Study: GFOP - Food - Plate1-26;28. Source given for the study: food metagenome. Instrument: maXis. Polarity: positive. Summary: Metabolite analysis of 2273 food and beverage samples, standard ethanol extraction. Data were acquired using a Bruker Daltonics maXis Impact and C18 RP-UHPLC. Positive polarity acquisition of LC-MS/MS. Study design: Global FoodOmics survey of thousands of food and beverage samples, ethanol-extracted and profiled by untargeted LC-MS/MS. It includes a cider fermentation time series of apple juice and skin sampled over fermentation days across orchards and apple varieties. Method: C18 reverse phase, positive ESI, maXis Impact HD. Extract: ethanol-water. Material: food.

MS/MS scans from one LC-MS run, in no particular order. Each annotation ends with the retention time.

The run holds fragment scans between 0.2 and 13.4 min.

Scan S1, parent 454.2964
155.011 5
282.281 16 C18H36NO+ (C3H9O6P lost)
313.276 100 C19H37O3+ (C2H8NO4P lost)
314.280 21
What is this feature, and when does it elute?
[M+H]+ of LPE 16:0, C21H44NO7P; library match, given at the level the spectrum supports. Branching and the place of the chain on the backbone are not determined. (lysophosphatidylethanolamine). Retention 7.0 min.

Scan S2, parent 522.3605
104.108 19 C5H14NO+
125.001 6 C2H6O4P+
184.075 100
185.078 6
504.349 5 C26H51NO6P+ (H2O lost)
522.360 23 precursor
Annotation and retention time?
Ion formula C26H53NO7P+; adduct and structure open. Likely class: Glycerophospholipids. Retention 7.2 min.

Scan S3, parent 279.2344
67.055 33 C5H7+
79.054 9 C6H7+
81.070 65 C6H9+ (C12H22O2 lost)
93.071 18 C7H9+ (C11H22O2 lost)
95.086 100 C7H11+ (C11H20O2 lost)
96.089 8
107.086 25 C8H11+ (C10H20O2 lost)
109.103 41 C8H13+ (C10H18O2 lost)
119.087 15 C9H11+ (C9H20O2 lost)
121.101 15 C9H13+ (C9H18O2 lost)
123.081 5 C8H11O+ (C10H20O lost)
123.120 12
131.086 23 C10H11+ (C8H20O2 lost)
133.102 7 C10H13+ (C8H18O2 lost)
135.082 9
135.119 19
137.097 6
137.133 10 C10H17+ (C8H14O2 lost)
145.100 19 C11H13+ (C7H18O2 lost)
147.117 12 C11H15+ (C7H16O2 lost)
149.132 25 C11H17+ (C7H14O2 lost)
154.944 7
159.119 6
163.150 5
173.133 10
181.123 6 C11H17O2+ (C7H14 lost)
209.155 6 C13H21O2+ (C5H10 lost)
223.172 6
279.233 10 precursor
Which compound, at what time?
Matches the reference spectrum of FA 18:3: C18H30O2, ion [M+H]+. Belongs to fatty acid. Retention 7.1 min.

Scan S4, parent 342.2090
86.097 5 C5H12N+ from *N1CCCCC1
112.077 7 C6H10NO+ from *C(=O)N1CCCCC1
131.049 14 C9H7O+
135.045 100 C8H7O2+
136.048 6
138.091 9 C8H12NO+ from *C=CC(=O)N1CCCCC1
157.067 4
161.062 9
220.170 4 C14H22NO+ from *C=CCCCCC=CC(=O)N1CCCCC1
229.124 12 C15H17O2+ from *C=CCCCCC=Cc1ccc2c(c1)OCO2
342.210 45
Identity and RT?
Neutral formula C21H27NO3 ([M+H]+); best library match Pipernonaline, SMILES O=C(C=CCCCCC=Cc1ccc2c(c1)OCO2)N1CCCCC1. Belongs to Organoheterocyclic compounds > Benzodioxoles. Retention 7.2 min.

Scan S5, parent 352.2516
81.071 9 C6H9+
83.086 8 C6H11+
93.073 8
95.087 17 C7H11+
105.069 16 C8H9+
107.087 17
109.102 17 C8H13+
119.086 86 C9H11+
121.101 47 C9H13+
125.095 18 C8H13O+
133.103 67 C10H13+
134.106 8
135.082 15 C9H11O+
137.097 8 C9H13O+
141.092 12 C8H13O2+
145.103 21
147.118 52 C11H15+
148.120 9
149.096 9 C10H13O+
149.133 16 C11H17+
157.103 26 C12H13+ (C8H21NO4 lost)
159.118 9 C12H15+ (C8H19NO4 lost)
161.096 22 C11H13O+ (C9H21NO3 lost)
165.093 23
173.132 9 C13H17+ (C7H17NO4 lost)
175.114 31
175.150 69
177.130 28
189.165 100 C14H21+ (C6H13NO4 lost)
190.169 10
199.149 20
207.174 16 C14H23O+ (C6H11NO3 lost)
217.161 93 C15H21O+ (C5H13NO3 lost)
218.164 9
235.172 61 C15H23O2+ (C5H11NO2 lost)
236.173 10
Identity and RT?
Ion C20H34NO4+, likely [M+NH4]+ of C20H30O4; structure open. Likely class: Prenol lipids. Retention 7.1 min.
Possible structures for C20H30O4 [M+NH4]+ (probability): Crispanone, CC=C(C)C(=O)OC1C=C(C)CCC2(O)C(C(C)C)CC(=O)C12C, p=0.11; Lapidine, CC=C(C)C(=O)OC1CC(C)=CC(=O)C2(C)CCC(O)(C(C)C)C12, p=0.11; something else, p=0.78

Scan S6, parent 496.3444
104.108 22 C5H14NO+
125.001 7 C2H6O4P+
184.075 100
185.078 6
313.277 6
496.344 18 precursor
Which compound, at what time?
Lipid LPC 16:0 (C24H50NO7P, [M+H]+), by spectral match. The spectrum gives chain length, not branching or attachment site. (lysophosphatidylcholine). Retention 7.0 min.
